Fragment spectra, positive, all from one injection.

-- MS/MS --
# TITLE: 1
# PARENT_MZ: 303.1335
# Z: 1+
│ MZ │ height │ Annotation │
│ 70.0655 │ 259 │ C4H8N+ │
│ 72.0811 │ 417 │ C4H10N+ │
│ 81.0336 │ 102 │ C5H5O+ │
│ 84.0809 │ 155 │ C5H10N+ │
│ 86.0965 │ 721 │ C5H12N+ │
│ 87.0999 │ 79 │  │
│ 120.0810 │ 128 │ C8H10N+ │
│ 129.1026 │ 92 │ C6H13N2O+ │
│ 130.0653 │ 80 │ C9H8N+ │
│ 143.1182 │ 200 │  │
│ 157.1336 │ 497 │  │
│ 185.1288 │ 146 │  │
│ 195.0922 │ 439 │ C13H11N2+ │
│ 258.1123 │ 108 │ C15H16NO3+ loss of CH3NO │
│ 285.1235 │ 1000 │ C16H17N2O3+ loss of H2O │
│ 286.1074 │ 172 │ C16H16NO4+ loss of NH3 │
│ 286.1274 │ 209 │  │
│ 303.1325 │ 823 │ precursor │
Call: The ion is C16H19N2O4+. Confidence 0.92. Retention time: 2.2 min.

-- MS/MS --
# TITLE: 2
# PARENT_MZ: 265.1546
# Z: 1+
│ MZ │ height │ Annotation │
│ 96.0445 │ 41 │  │
│ 120.0810 │ 1000 │ C8H10N+ phenylalanine immonium │
│ 121.0844 │ 104 │  │
│ 122.0714 │ 89 │  │
│ 265.1542 │ 135 │ precursor │
Call: [M+H]+, C14H20N2O3, CC(C)C(NC(=O)C(N)Cc1ccccc1)C(=O)O, Phenylalanylvaline [level 2]. Retention time: 1.6 min.

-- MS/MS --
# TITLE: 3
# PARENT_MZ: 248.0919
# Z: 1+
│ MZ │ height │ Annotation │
│ 70.0654 │ 116 │ C4H8N+ │
│ 72.0811 │ 95 │  │
│ 81.0336 │ 84 │ C5H5O+ │
│ 84.0809 │ 102 │ C5H10N+ │
│ 86.0965 │ 275 │  │
│ 87.0998 │ 77 │  │
│ 96.0444 │ 87 │ C5H6NO+ │
│ 104.0529 │ 105 │  │
│ 106.0863 │ 488 │  │
│ 107.0492 │ 363 │ C7H7O+ │
│ 124.0870 │ 276 │  │
│ 162.0549 │ 74 │ C9H8NO2+ loss of C4H6O2 │
│ 202.0867 │ 1000 │ C12H12NO2+ loss of CH2O2 │
│ 203.0708 │ 92 │ C12H11O3+ loss of CH3NO │
│ 203.0900 │ 116 │  │
│ 224.9274 │ 266 │  │
│ 230.0809 │ 248 │ C13H12NO3+ loss of H2O │
│ 248.0914 │ 402 │ precursor │
Call: Tentative composition C13H14NO4+. Confidence 0.70. Retention time: 2.3 min.

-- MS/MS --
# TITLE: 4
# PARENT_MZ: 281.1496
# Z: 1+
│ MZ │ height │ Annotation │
│ 69.0702 │ 183 │ C5H9+ │
│ 70.0655 │ 116 │ C4H8N+ │
│ 72.0811 │ 141 │ C4H10N+ │
│ 86.0965 │ 90 │ C5H12N+ │
│ 90.0550 │ 100 │ C3H8NO2+ │
│ 91.8879 │ 84 │  │
│ 96.0444 │ 463 │ C5H6NO+ │
│ 110.0601 │ 100 │ C6H8NO+ │
│ 113.0889 │ 74 │  │
│ 116.0705 │ 81 │ C5H10NO2+ │
│ 134.0967 │ 145 │ C9H12N+ │
│ 136.0760 │ 74 │ C8H10NO+ │
│ 155.0811 │ 107 │ C7H11N2O2+ │
│ 193.8605 │ 77 │  │
│ 246.0768 │ 81 │  │
│ 263.1382 │ 94 │ C14H19N2O3+ loss of H2O │
│ 264.1222 │ 118 │ C14H18NO4+ loss of NH3 │
│ 281.1493 │ 1000 │ precursor │
Call: C14H21N2O4+; most likely C14H20N2O4 as [M+H]+. No structure assigned. Confidence 0.74. Retention time: 1.4 min.

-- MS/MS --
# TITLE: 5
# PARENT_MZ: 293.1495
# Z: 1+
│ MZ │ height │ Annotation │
│ 70.0654 │ 232 │ C4H8N+ │
│ 81.0337 │ 49 │ C5H5O+ │
│ 84.0808 │ 76 │ C5H10N+ │
│ 86.0965 │ 73 │ C5H12N+ │
│ 90.9767 │ 53 │  │
│ 96.0444 │ 166 │ C5H6NO+ │
│ 114.0552 │ 233 │ C5H8NO2+ │
│ 116.0707 │ 117 │ C5H10NO2+ │
│ 120.0810 │ 141 │ C8H10N+ │
│ 129.1024 │ 55 │ C6H13N2O+ │
│ 164.0375 │ 57 │  │
│ 166.0862 │ 81 │ C9H12NO2+ │
│ 167.0816 │ 597 │ C8H11N2O2+ │
│ 248.0913 │ 50 │ C13H14NO4+ loss of C2H7N │
│ 260.1033 │ 52 │  │
│ 275.1394 │ 46 │ C15H19N2O3+ loss of H2O │
│ 278.1139 │ 156 │  │
│ 293.1493 │ 1000 │ precursor │
Call: Tentative composition C15H21N2O4+. Confidence 0.81. Retention time: 1.8 min.

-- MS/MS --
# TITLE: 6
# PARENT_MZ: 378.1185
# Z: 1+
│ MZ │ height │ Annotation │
│ 70.0654 │ 789 │  │
│ 72.0811 │ 176 │  │
│ 86.0966 │ 183 │  │
│ 114.0916 │ 198 │  │
│ 120.0810 │ 147 │  │
│ 136.0761 │ 227 │  │
│ 137.0237 │ 749 │ C7H5O3+ │
│ 147.0443 │ 251 │ C9H7O2+ │
│ 161.0597 │ 275 │ C10H9O2+ │
│ 163.0390 │ 1000 │ C9H7O3+ │
│ 233.0445 │ 403 │ C12H9O5+ │
│ 255.0650 │ 211 │ C15H11O4+ │
│ 263.1390 │ 165 │  │
│ 283.0602 │ 707 │ C16H11O5+ loss of C2H9NO3 │
│ 284.0633 │ 160 │  │
│ 301.0710 │ 151 │ C16H13O6+ loss of C2H7NO2 │
│ 325.0707 │ 515 │ C18H13O6+ loss of 2 H2O + NH3 │
│ 326.0742 │ 151 │  │
Call: The ion is C18H20NO8+. Confidence 0.99. Retention time: 2.2 min.

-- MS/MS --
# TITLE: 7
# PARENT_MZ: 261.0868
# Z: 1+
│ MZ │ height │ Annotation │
│ 74.0239 │ 83 │ C2H4NO2+ │
│ 81.0335 │ 63 │ C5H5O+ │
│ 86.0965 │ 124 │  │
│ 116.0707 │ 208 │  │
│ 120.0809 │ 201 │ C8H10N+ │
│ 142.0655 │ 64 │ C10H8N+ │
│ 145.0762 │ 315 │ C9H9N2+ │
│ 148.0970 │ 73 │  │
│ 170.0601 │ 517 │ C11H8NO+ loss of C2H5NO3 │
│ 171.0633 │ 53 │  │
│ 188.0709 │ 1000 │ C11H10NO2+ loss of C2H3NO2 │
│ 189.0742 │ 138 │  │
Call: The ion is C13H13N2O4+. Confidence 0.92. Retention time: 2.0 min.

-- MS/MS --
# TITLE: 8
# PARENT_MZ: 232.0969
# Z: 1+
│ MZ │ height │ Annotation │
│ 102.0550 │ 437 │ C4H8NO2+ │
│ 144.0810 │ 24 │ C10H10N+ loss of C3H4O3 │
│ 146.0603 │ 119 │ C9H8NO+ loss of C4H6O2 │
│ 186.0916 │ 18 │ C12H12NO+ loss of CH2O2 │
│ 188.0709 │ 321 │ C11H10NO2+ loss of C2H4O │
│ 189.0744 │ 19 │  │
│ 232.0968 │ 1000 │ precursor │
Call: The ion is C13H14NO3+. Confidence 0.93. Retention time: 1.5 min.

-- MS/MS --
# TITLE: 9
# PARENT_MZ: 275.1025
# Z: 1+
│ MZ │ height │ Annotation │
│ 74.0239 │ 56 │ C2H4NO2+ │
│ 81.0337 │ 54 │ C5H5O+ │
│ 119.0163 │ 62 │  │
│ 130.0655 │ 123 │ C9H8N+ │
│ 156.0806 │ 82 │ C11H10N+ │
│ 159.0917 │ 1000 │ C10H11N2+ │
│ 160.0951 │ 78 │  │
│ 168.0809 │ 62 │ C12H10N+ │
│ 184.0760 │ 438 │ C12H10NO+ loss of C2H5NO3 │
│ 188.0710 │ 151 │ C11H10NO2+ loss of C3H5NO2 │
│ 202.0867 │ 970 │ C12H12NO2+ loss of C2H3NO2 │
│ 203.0903 │ 123 │  │
│ 222.0612 │ 76 │  │
│ 240.0733 │ 84 │  │
│ 256.0972 │ 82 │  │
│ 258.0759 │ 68 │ C14H12NO4+ loss of NH3 │
│ 266.0514 │ 151 │  │
│ 275.1008 │ 138 │ precursor │
Call: Ion C14H15N2O4+; neutral C14H14N2O4, RDBE 9; structure open. Retention time: 1.9 min.

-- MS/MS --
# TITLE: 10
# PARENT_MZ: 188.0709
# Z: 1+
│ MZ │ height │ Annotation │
│ 69.0702 │ 66 │  │
│ 72.0810 │ 70 │  │
│ 75.0555 │ 67 │  │
│ 81.0700 │ 58 │  │
│ 84.0808 │ 56 │  │
│ 86.0965 │ 90 │  │
│ 111.0806 │ 127 │  │
│ 124.0840 │ 57 │  │
│ 125.0963 │ 102 │  │
│ 132.0768 │ 65 │  │
│ 142.0653 │ 198 │ C10H8N+ loss of CH2O2 │
│ 144.0808 │ 53 │ C10H10N+ loss of CO2 │
│ 144.1019 │ 50 │  │
│ 153.0910 │ 62 │  │
│ 162.0548 │ 111 │ C9H8NO2+ loss of C2H2 │
│ 170.0601 │ 1000 │ C11H8NO+ loss of H2O │
│ 171.0634 │ 154 │  │
│ 188.0709 │ 375 │ precursor │
Call: The ion is C11H10NO2+. Confidence 1.00. Retention time: 1.8 min.

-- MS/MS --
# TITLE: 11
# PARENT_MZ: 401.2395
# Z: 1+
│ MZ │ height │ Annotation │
│ 70.0654 │ 677 │ C4H8N+ │
│ 86.0965 │ 62 │ C5H12N+ │
│ 108.0497 │ 46 │  │
│ 187.1080 │ 1000 │ C8H15N2O3+ │
│ 187.1443 │ 242 │ C9H19N2O2+ │
Call: C18H33N4O6+; most likely C18H32N4O6 as [M+H]+. No structure assigned. Confidence 0.98. Retention time: 1.3 min.
Ranked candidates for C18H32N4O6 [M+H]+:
- CCC(C)C(NC(=O)C(N)C(C)O)C(=O)N1CCCC1C(=O)NC(C)C(=O)O (in silico) 0.08
- CC(C)CC(NC(=O)C(N)C(C)O)C(=O)N1CCCC1C(=O)NC(C)C(=O)O (in silico) 0.06
- something else 0.86

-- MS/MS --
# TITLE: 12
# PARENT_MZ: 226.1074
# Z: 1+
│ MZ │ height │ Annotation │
│ 70.0655 │ 233 │ C4H8N+ │
│ 86.0966 │ 283 │ C5H12N+ │
│ 90.9768 │ 272 │  │
│ 112.0395 │ 300 │ C5H6NO2+ │
│ 116.0706 │ 489 │ C5H10NO2+ │
│ 125.0236 │ 377 │ C6H5O3+ │
│ 126.0553 │ 231 │ C6H8NO2+ │
│ 138.0554 │ 375 │ C7H8NO2+ loss of C4H8O2 │
│ 152.0708 │ 573 │ C8H10NO2+ loss of C3H6O2 │
│ 166.0504 │ 235 │ C8H8NO3+ loss of C3H8O │
│ 180.0658 │ 1000 │ C9H10NO3+ loss of C2H6O │
│ 180.1020 │ 408 │ C10H14NO2+ loss of CH2O2 │
│ 181.0863 │ 306 │ C10H13O3+ loss of CH3NO │
│ 181.0976 │ 241 │  │
│ 182.0813 │ 626 │ C9H12NO3+ loss of C2H4O │
│ 198.0768 │ 250 │ C9H12NO4+ loss of C2H4 │
│ 208.0972 │ 633 │ C11H14NO3+ loss of H2O │
│ 226.1072 │ 665 │ precursor │
Call: C11H16NO4+; most likely C11H15NO4 as [M+H]+. No structure assigned. Confidence 0.84. Retention time: 2.0 min.

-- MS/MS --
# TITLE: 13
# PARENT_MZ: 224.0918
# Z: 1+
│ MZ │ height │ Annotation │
│ 110.0602 │ 43 │ C6H8NO+ │
│ 122.0602 │ 307 │ C7H8NO+ │
│ 125.0711 │ 85 │  │
│ 155.9747 │ 80 │  │
│ 156.9826 │ 52 │  │
│ 164.0705 │ 1000 │ C9H10NO2+ loss of C2H4O2 │
│ 165.0739 │ 97 │  │
│ 177.9569 │ 58 │  │
│ 178.0865 │ 54 │ C10H12NO2+ loss of CH2O2 │
│ 179.1180 │ 73 │  │
│ 182.0815 │ 558 │ C9H12NO3+ loss of C2H2O │
│ 183.0849 │ 63 │  │
│ 200.9727 │ 48 │  │
│ 206.0814 │ 101 │ C11H12NO3+ loss of H2O │
│ 207.1129 │ 73 │  │
│ 208.0971 │ 46 │  │
│ 224.0914 │ 64 │ precursor │
Call: C11H14NO4+; most likely C11H13NO4 as [M+H]+. No structure assigned. Confidence 0.89. Retention time: 2.3 min.

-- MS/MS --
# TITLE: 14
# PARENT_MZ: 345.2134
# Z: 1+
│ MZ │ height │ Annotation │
│ 70.0655 │ 216 │ C4H8N+ │
│ 72.0810 │ 592 │ C4H10N+ │
│ 84.0809 │ 193 │ C5H10N+ │
│ 86.0965 │ 1000 │ C5H12N+ │
│ 89.0598 │ 170 │ C4H9O2+ │
│ 127.0868 │ 112 │ C6H11N2O+ │
│ 141.1026 │ 204 │ C7H13N2O+ │
│ 149.0597 │ 93 │ C9H9O2+ │
│ 155.1182 │ 116 │ C8H15N2O+ │
│ 169.0974 │ 163 │ C8H13N2O2+ │
│ 183.1131 │ 288 │ C9H15N2O2+ │
│ 186.1240 │ 753 │ C8H16N3O2+ │
│ 200.1398 │ 880 │ C9H18N3O2+ │
│ 201.1239 │ 403 │ C9H17N2O3+ │
│ 214.1187 │ 114 │ C9H16N3O3+ │
│ 228.1346 │ 161 │ C10H18N3O3+ │
│ 311.1610 │ 100 │  │
│ 328.1180 │ 95 │  │
Call: C15H29N4O5+; most likely C15H28N4O5 as [M+H]+. No structure assigned. Confidence 0.98. Retention time: 2.1 min.

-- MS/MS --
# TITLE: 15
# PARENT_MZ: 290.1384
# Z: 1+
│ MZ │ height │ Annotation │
│ 70.0654 │ 259 │ C4H8N+ │
│ 81.0335 │ 98 │ C5H5O+ │
│ 84.0808 │ 36 │ C5H10N+ │
│ 86.0963 │ 39 │ C5H12N+ │
│ 116.0707 │ 41 │ C5H10NO2+ │
│ 130.0865 │ 41 │ C6H12NO2+ │
│ 137.0598 │ 89 │ C8H9O2+ │
│ 144.1384 │ 41 │  │
│ 195.0657 │ 35 │ C10H11O4+ loss of C6H9N │
│ 215.0707 │ 47 │ C13H11O3+ loss of C3H9NO │
│ 230.0812 │ 50 │ C13H12NO3+ loss of C3H8O │
│ 244.0675 │ 34 │  │
│ 244.1339 │ 44 │ C15H18NO2+ loss of CH2O2 │
│ 248.9005 │ 63 │  │
│ 261.0746 │ 36 │  │
│ 272.0918 │ 119 │  │
│ 272.1280 │ 147 │ C16H18NO3+ loss of H2O │
│ 290.1382 │ 1000 │ precursor │
Call: The ion is C16H20NO4+. Confidence 0.98. Retention time: 1.3 min.

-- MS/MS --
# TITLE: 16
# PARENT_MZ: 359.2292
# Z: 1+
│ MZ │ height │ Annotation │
│ 70.0654 │ 423 │ C4H8N+ │
│ 72.0810 │ 1000 │ C4H10N+ │
│ 81.0336 │ 137 │ C5H5O+ │
│ 84.0808 │ 115 │ C5H10N+ │
│ 86.0965 │ 557 │ C5H12N+ │
│ 103.0390 │ 134 │ C4H7O3+ │
│ 117.1022 │ 144 │ C5H13N2O+ │
│ 120.0811 │ 107 │ C8H10N+ │
│ 132.1020 │ 127 │ C6H14NO2+ │
│ 163.0391 │ 125 │ C9H7O3+ │
│ 201.1236 │ 181 │ C9H17N2O3+ │
│ 211.1082 │ 119 │ C10H15N2O3+ │
│ 213.1233 │ 152 │ C10H17N2O3+ │
│ 217.1337 │ 101 │ C13H17N2O+ │
│ 228.1344 │ 211 │ C10H18N3O3+ │
│ 229.1183 │ 131 │ C10H17N2O4+ │
│ 243.1336 │ 190 │ C11H19N2O4+ │
│ 283.0601 │ 131 │  │
Call: C16H31N4O5+; most likely C16H30N4O5 as [M+H]+. No structure assigned. Confidence 0.90. Retention time: 2.3 min.

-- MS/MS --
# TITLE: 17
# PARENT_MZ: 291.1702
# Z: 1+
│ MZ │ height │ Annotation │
│ 69.0702 │ 42 │ C5H9+ │
│ 70.0654 │ 277 │ C4H8N+ │
│ 72.0811 │ 296 │ C4H10N+ │
│ 80.0497 │ 188 │ C5H6N+ │
│ 81.0336 │ 59 │ C5H5O+ │
│ 84.0809 │ 52 │ C5H10N+ │
│ 86.0966 │ 89 │ C5H12N+ │
│ 97.0649 │ 92 │ C6H9O+ │
│ 114.0551 │ 164 │ C5H8NO2+ │
│ 116.0708 │ 435 │ C5H10NO2+ │
│ 166.1227 │ 39 │ C10H16NO+ │
│ 212.1283 │ 49 │ C11H18NO3+ loss of C5H5N │
│ 231.0652 │ 45 │  │
│ 273.1234 │ 39 │  │
│ 274.1072 │ 72 │  │
│ 274.1437 │ 111 │ C16H20NO3+ loss of NH3 │
│ 275.1391 │ 57 │ C15H19N2O3+ loss of CH4 │
│ 291.1702 │ 1000 │ precursor │
Call: C16H23N2O3+; most likely C16H23N2O3 as [M]+. No structure assigned. Likely class: Carboxylic acids and derivatives. Confidence 0.82. Retention time: 2.1 min.
Ranked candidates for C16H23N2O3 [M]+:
- O=C(O)C1CCCN1C(=O)CCCCC[n+]1ccccc1 (in silico) 0.22
- something else 0.78

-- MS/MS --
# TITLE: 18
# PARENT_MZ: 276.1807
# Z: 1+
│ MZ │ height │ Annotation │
│ 55.0547 │ 56 │ C4H7+ │
│ 70.0654 │ 372 │ C4H8N+ │
│ 71.0494 │ 178 │ C4H7O+ │
│ 72.0810 │ 57 │ C4H10N+ │
│ 83.0856 │ 44 │ C6H11+ │
│ 84.0808 │ 47 │ C5H10N+ │
│ 86.0965 │ 64 │ C5H12N+ │
│ 88.0757 │ 85 │ C4H10NO+ │
│ 97.1012 │ 73 │ C7H13+ │
│ 116.0708 │ 93 │ C5H10NO2+ │
│ 125.0963 │ 53 │ C8H13O+ │
│ 134.0814 │ 1000 │ C5H12NO3+ │
│ 135.0847 │ 57 │  │
│ 212.1647 │ 117 │ C12H22NO2+ loss of CH2O2 + H2O │
│ 232.0969 │ 51 │  │
│ 258.1699 │ 345 │ C13H24NO4+ loss of H2O │
│ 259.1735 │ 53 │  │
│ 276.1809 │ 318 │ precursor │
Call: C13H26NO5+; most likely C13H25NO5 as [M+H]+. No structure assigned. Confidence 0.96. Retention time: 2.3 min.

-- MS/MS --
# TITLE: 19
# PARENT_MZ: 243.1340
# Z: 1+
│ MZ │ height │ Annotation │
│ 70.0654 │ 41 │ C4H8N+ │
│ 84.0445 │ 370 │ C4H6NO+ │
│ 86.0965 │ 1000 │ C5H12N+ │
│ 96.0444 │ 94 │ C5H6NO+ │
│ 103.0542 │ 44 │ C8H7+ │
│ 129.0661 │ 48 │ C5H9N2O2+ │
│ 131.0494 │ 65 │ C9H7O+ │
│ 132.1022 │ 460 │ C6H14NO2+ │
│ 141.0662 │ 51 │ C6H9N2O2+ │
│ 172.1122 │ 64 │  │
│ 182.0968 │ 137 │  │
│ 197.1289 │ 343 │ C10H17N2O2+ loss of CH2O2 │
│ 228.1019 │ 234 │  │
│ 243.1337 │ 105 │ precursor │
Call: The ion is C11H19N2O4+. Confidence 1.00. Retention time: 2.3 min.

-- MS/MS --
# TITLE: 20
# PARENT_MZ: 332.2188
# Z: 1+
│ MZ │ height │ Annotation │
│ 70.0654 │ 565 │ C4H8N+ │
│ 72.0811 │ 1000 │ C4H10N+ │
│ 74.0603 │ 279 │ C3H8NO+ │
│ 81.0336 │ 154 │ C5H5O+ │
│ 84.0445 │ 115 │ C4H6NO+ │
│ 84.0808 │ 200 │ C5H10N+ │
│ 86.0965 │ 613 │ C5H12N+ │
│ 116.0706 │ 147 │ C5H10NO2+ │
│ 128.1073 │ 318 │ C7H14NO+ │
│ 132.1022 │ 192 │ C6H14NO2+ │
│ 141.1027 │ 107 │ C7H13N2O+ │
│ 152.0708 │ 118 │ C8H10NO2+ │
│ 173.1287 │ 663 │ C8H17N2O2+ │
│ 187.1445 │ 180 │ C9H19N2O2+ │
│ 188.0709 │ 185 │  │
│ 201.1238 │ 605 │ C9H17N2O3+ │
│ 217.0974 │ 251 │  │
│ 233.1495 │ 493 │ C10H21N2O4+ loss of C5H9NO │
Call: C15H30N3O5+; most likely C15H29N3O5 as [M+H]+. No structure assigned. Confidence 0.95. Retention time: 2.3 min.
Ranked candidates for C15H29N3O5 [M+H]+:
- Val-Thr-Leu, CC(C)CC(NC(=O)C(NC(=O)C(N)C(C)C)C(C)O)C(=O)O 0.12
- Val-Thr-Ile, CCC(C)C(NC(=O)C(NC(=O)C(N)C(C)C)C(C)O)C(=O)O 0.05
- something else 0.83

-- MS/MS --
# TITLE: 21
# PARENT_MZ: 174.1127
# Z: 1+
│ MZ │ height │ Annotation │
│ 69.0702 │ 59 │ C5H9+ │
│ 95.0856 │ 61 │  │
│ 97.0649 │ 72 │ C6H9O+ loss of C2H7NO2 │
│ 100.1121 │ 54 │ C6H14N+ loss of C2H2O3 │
│ 106.9921 │ 61 │  │
│ 125.0028 │ 125 │  │
│ 138.0916 │ 62 │ C8H12NO+ loss of 2 H2O │
│ 139.0757 │ 55 │  │
│ 156.1020 │ 1000 │ C8H14NO2+ loss of H2O │
│ 157.1053 │ 103 │  │
│ 174.1129 │ 72 │ precursor │
Call: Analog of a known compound (CCNCCCCCC(=O)O); mass difference +13.9793, +O -H2. So [M+H]+ of C8H15NO3. The link is tentative. Retention time: 1.7 min.

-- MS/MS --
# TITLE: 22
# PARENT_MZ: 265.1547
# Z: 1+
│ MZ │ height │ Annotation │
│ 55.0547 │ 56 │ C4H7+ │
│ 72.0811 │ 1000 │ C4H10N+ │
│ 73.0844 │ 70 │  │
│ 80.0497 │ 45 │  │
│ 86.0603 │ 63 │  │
│ 116.0707 │ 55 │ C5H10NO2+ │
│ 120.0810 │ 146 │ C8H10N+ │
│ 122.0715 │ 62 │  │
│ 166.0864 │ 166 │ C9H12NO2+ loss of C5H9NO │
│ 220.0972 │ 47 │  │
│ 221.0558 │ 133 │  │
│ 247.0714 │ 245 │  │
│ 248.0748 │ 42 │  │
│ 265.1544 │ 246 │ precursor │
Call: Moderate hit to Valylphenylalanine, c1ccccc1CC(NC(=O)C(N)C(C)C)C(=O)O; C14H20N2O3 as [M+H]+. The formula is firmer than the structure. Retention time: 2.1 min.

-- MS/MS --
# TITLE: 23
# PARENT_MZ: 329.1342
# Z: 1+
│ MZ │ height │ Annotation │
│ 70.0654 │ 736 │ C4H8N+ │
│ 72.0810 │ 492 │ C4H10N+ │
│ 84.0810 │ 88 │ C5H10N+ │
│ 86.0965 │ 764 │ C5H12N+ │
│ 116.0709 │ 99 │ C5H10NO2+ │
│ 176.0948 │ 144 │ C10H12N2O+• │
│ 185.1652 │ 566 │  │
│ 189.1028 │ 104 │ C11H13N2O+ │
│ 211.0717 │ 84 │ C9H11N2O4+ │
│ 213.1599 │ 197 │ C11H21N2O2+ │
│ 215.1391 │ 145 │ C10H19N2O3+ │
│ 229.1546 │ 365 │ C11H21N2O3+ loss of C3O4 │
│ 230.1582 │ 116 │  │
│ 233.0918 │ 188 │ C12H13N2O3+ loss of C2H8O4 │
│ 253.1186 │ 85 │ C12H17N2O4+ loss of C2H4O3 │
│ 279.0975 │ 1000 │ C13H15N2O5+ loss of CH6O2 │
│ 280.1013 │ 154 │  │
│ 329.1331 │ 143 │ precursor │
Call: C14H21N2O7+; most likely C14H20N2O7 as [M+H]+. No structure assigned. Confidence 0.95. Retention time: 2.2 min.
Ranked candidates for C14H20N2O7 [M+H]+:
- COC1=C(NC(C(=O)O)C(C)O)C=C(CO)CC1=NCC(=O)O (in silico) 0.10
- CC=C(NC1=C(OC)C(=NCC(=O)O)CC(O)(CO)C1)C(=O)O 0.08
- something else 0.82

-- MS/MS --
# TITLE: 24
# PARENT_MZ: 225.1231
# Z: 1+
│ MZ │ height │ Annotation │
│ 84.0808 │ 42 │ C5H10N+ │
│ 86.0965 │ 40 │ C5H12N+ │
│ 90.9766 │ 63 │  │
│ 110.0601 │ 60 │ C6H8NO+ │
│ 149.0962 │ 67 │ C10H13O+ loss of CH4N2O2 │
│ 153.1021 │ 58 │ C8H13N2O+ loss of C3H4O2 │
│ 161.1073 │ 362 │ C10H13N2+ loss of CH2O2 + H2O │
│ 167.1067 │ 125 │ C10H15O2+ loss of CH2N2O │
│ 179.1181 │ 843 │ C10H15N2O+ loss of CH2O2 │
│ 180.1021 │ 109 │ C10H14NO2+ loss of CH3NO │
│ 180.1214 │ 127 │  │
│ 181.0859 │ 39 │ C10H13O3+ loss of CH4N2 │
│ 189.1026 │ 321 │ C11H13N2O+ loss of 2 H2O │
│ 207.1130 │ 970 │ C11H15N2O2+ loss of H2O │
│ 208.0607 │ 42 │  │
│ 208.0970 │ 69 │ C11H14NO3+ loss of NH3 │
│ 208.1164 │ 121 │  │
│ 225.1233 │ 1000 │ precursor │
Call: C11H17N2O3+; most likely C11H16N2O3 as [M+H]+. No structure assigned. Confidence 0.95. Retention time: 2.1 min.

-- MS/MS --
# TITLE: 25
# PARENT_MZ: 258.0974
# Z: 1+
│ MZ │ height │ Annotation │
│ 70.0654 │ 223 │  │
│ 81.0336 │ 119 │ C5H5O+ │
│ 84.0444 │ 117 │  │
│ 84.0808 │ 280 │  │
│ 86.0965 │ 186 │  │
│ 129.1024 │ 179 │  │
│ 134.0814 │ 386 │  │
│ 149.1075 │ 260 │  │
│ 163.0388 │ 158 │ C9H7O3+ loss of C2H9NO3 │
│ 163.1229 │ 952 │  │
│ 164.1267 │ 154 │  │
│ 177.0547 │ 540 │ C10H9O3+ loss of CH7NO3 │
│ 195.0657 │ 891 │ C10H11O4+ loss of CH5NO2 │
│ 198.0556 │ 232 │  │
│ 205.0498 │ 1000 │ C11H9O4+ loss of 2 H2O + NH3 │
│ 206.0535 │ 158 │  │
│ 223.0601 │ 640 │ C11H11O5+ loss of H2O + NH3 │
│ 240.0660 │ 130 │  │
Call: The ion is C11H16NO6+. Confidence 0.98. Retention time: 2.2 min.

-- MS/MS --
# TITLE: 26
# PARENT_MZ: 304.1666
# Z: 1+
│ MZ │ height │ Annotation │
│ 70.0654 │ 152 │ C4H8N+ │
│ 72.0811 │ 1000 │ C4H10N+ │
│ 81.0336 │ 150 │  │
│ 84.0809 │ 130 │ C5H10N+ │
│ 86.0966 │ 108 │ C5H12N+ │
│ 116.0710 │ 95 │ C5H10NO2+ │
│ 130.0654 │ 154 │ C9H8N+ │
│ 132.0811 │ 310 │ C9H10N+ │
│ 144.0810 │ 339 │ C10H10N+ │
│ 159.0917 │ 749 │ C10H11N2+ │
│ 160.0952 │ 97 │  │
│ 170.0602 │ 215 │ C11H8NO+ │
│ 188.0710 │ 926 │ C11H10NO2+ │
│ 189.0743 │ 112 │  │
│ 205.0974 │ 552 │ C11H13N2O2+ loss of C5H9NO │
│ 286.1075 │ 120 │  │
│ 287.1389 │ 416 │ C16H19N2O3+ loss of NH3 │
│ 304.1690 │ 126 │ precursor │
Call: C16H21N3O3, [M+H]+: Val-trp or an isomer (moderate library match). CC(C)C(N)C(=O)NC(Cc1c[nH]c2ccccc12)C(=O)O. Retention time: 2.3 min.

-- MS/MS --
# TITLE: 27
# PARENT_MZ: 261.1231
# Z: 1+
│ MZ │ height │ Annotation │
│ 56.0500 │ 104 │ C3H6N+ │
│ 70.0654 │ 747 │ C4H8N+ │
│ 72.0810 │ 50 │ C4H10N+ │
│ 86.0965 │ 105 │ C5H12N+ │
│ 104.0529 │ 225 │  │
│ 107.0492 │ 201 │ C7H7O+ │
│ 120.0808 │ 64 │ C8H10N+ │
│ 132.1020 │ 82 │  │
│ 136.0760 │ 527 │ C8H10NO+ │
│ 147.0444 │ 61 │ C9H7O2+ │
│ 154.0735 │ 48 │  │
│ 155.0815 │ 86 │ C7H11N2O2+ │
│ 164.9302 │ 50 │  │
│ 198.1124 │ 46 │  │
│ 220.1181 │ 57 │  │
│ 233.1283 │ 90 │ C13H17N2O2+ loss of CO │
│ 244.0966 │ 46 │ C14H14NO3+ loss of NH3 │
│ 261.1232 │ 1000 │ precursor │
Call: [M+H]+ of C14H16N2O3: cyclo(tyrosyl-prolyl), O=C1NC(Cc2ccc(O)cc2)C(=O)N2CCCC12, or an isomer much like it. Likely class: Carboxylic acids and derivatives. Confidence 0.97. Retention time: 1.4 min.
Ranked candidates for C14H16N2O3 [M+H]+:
- cyclo(tyrosyl-prolyl), O=C1NC(Cc2ccc(O)cc2)C(=O)N2CCCC12 0.97
- something else 0.03

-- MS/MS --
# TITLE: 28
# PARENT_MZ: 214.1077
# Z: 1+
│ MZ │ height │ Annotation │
│ 70.0654 │ 809 │ C4H8N+ │
│ 84.0446 │ 243 │ C4H6NO+ │
│ 85.0649 │ 354 │ C5H9O+ │
│ 88.0758 │ 878 │ C4H10NO+ │
│ 96.0445 │ 332 │ C5H6NO+ │
│ 98.0601 │ 254 │ C5H8NO+ │
│ 107.0729 │ 289 │ C7H9N+• │
│ 109.0649 │ 357 │ C7H9O+ │
│ 116.0708 │ 541 │ C5H10NO2+ loss of C5H6O2 │
│ 130.0502 │ 437 │ C5H8NO3+ loss of C5H8O │
│ 151.0754 │ 919 │ C9H11O2+ loss of CH5NO2 │
│ 154.0867 │ 261 │ C8H12NO2+ loss of C2H4O2 │
│ 168.1019 │ 820 │ C9H14NO2+ loss of CH2O2 │
│ 169.0860 │ 1000 │ C9H13O3+ loss of CH3NO │
│ 179.0707 │ 498 │ C10H11O3+ loss of H2O + NH3 │
│ 196.0972 │ 535 │ C10H14NO3+ loss of H2O │
│ 197.0812 │ 577 │ C10H13O4+ loss of NH3 │
│ 214.1077 │ 989 │ precursor │
Call: The ion is C10H16NO4+. Confidence 1.00. Retention time: 1.3 min.

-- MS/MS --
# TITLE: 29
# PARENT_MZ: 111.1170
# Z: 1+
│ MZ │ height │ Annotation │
│ 55.0547 │ 209 │ C4H7+ loss of C4H8 │
│ 69.0701 │ 1000 │ C5H9+ loss of C3H6 │
│ 70.0654 │ 68 │  │
│ 70.0735 │ 67 │  │
│ 70.9420 │ 49 │  │
│ 87.0041 │ 70 │  │
│ 88.0043 │ 59 │  │
│ 97.0095 │ 47 │  │
Call: The ion is C8H15+. Confidence 0.99. Retention time: 2.2 min.
